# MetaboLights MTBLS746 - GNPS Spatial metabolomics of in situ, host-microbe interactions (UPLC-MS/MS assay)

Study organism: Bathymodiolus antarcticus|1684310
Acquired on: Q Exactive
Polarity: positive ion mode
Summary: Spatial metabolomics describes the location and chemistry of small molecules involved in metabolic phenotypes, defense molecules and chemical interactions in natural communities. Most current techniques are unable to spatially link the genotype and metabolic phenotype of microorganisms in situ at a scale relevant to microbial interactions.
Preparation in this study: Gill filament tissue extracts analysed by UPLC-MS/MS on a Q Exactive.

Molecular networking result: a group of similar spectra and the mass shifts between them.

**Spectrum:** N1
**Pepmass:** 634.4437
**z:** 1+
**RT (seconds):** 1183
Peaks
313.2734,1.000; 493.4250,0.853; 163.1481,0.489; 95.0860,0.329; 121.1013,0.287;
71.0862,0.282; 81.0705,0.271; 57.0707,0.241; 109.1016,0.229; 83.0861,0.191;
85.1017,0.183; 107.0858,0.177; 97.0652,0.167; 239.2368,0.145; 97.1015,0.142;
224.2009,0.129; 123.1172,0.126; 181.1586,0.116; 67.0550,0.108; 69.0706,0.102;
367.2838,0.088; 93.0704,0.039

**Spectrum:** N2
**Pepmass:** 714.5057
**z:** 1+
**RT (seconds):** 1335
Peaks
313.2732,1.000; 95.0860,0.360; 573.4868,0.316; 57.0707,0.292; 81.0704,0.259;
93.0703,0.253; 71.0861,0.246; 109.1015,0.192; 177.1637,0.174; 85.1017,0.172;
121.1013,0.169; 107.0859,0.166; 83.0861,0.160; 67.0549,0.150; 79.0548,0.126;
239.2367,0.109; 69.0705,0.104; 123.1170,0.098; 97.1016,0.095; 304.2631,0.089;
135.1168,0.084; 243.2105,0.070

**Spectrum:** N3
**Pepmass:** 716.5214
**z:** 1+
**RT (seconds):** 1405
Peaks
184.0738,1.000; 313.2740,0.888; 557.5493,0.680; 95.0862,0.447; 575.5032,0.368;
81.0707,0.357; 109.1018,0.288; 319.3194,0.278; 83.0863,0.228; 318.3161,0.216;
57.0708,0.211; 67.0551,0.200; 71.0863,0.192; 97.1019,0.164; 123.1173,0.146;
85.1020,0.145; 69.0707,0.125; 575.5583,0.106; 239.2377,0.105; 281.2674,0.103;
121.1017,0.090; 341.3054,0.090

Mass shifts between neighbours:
N2 vs N1: delta m/z 80.0621, +C6H8
N3 vs N2: delta m/z 2.0156, +H2

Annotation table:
N2: Peaks explained: 109.1015 C8H13+, 95.0860 C7H11+, 93.0703 C7H9+, 81.0704 C6H9+, 71.0861 C5H11+, 57.0707 C4H9+. Level 3: PE 34:3 | C39H72NO8P | [M+H]+. Only the total of carbons and double bonds is known.
N1: PE 28:1, C33H64NO8P, [M+H]+; phosphatidylethanolamine by its class-specific fragments.
N3: Ion formula C39H75NO8P+; adduct and structure open. Likely class: Glycerophospholipids.
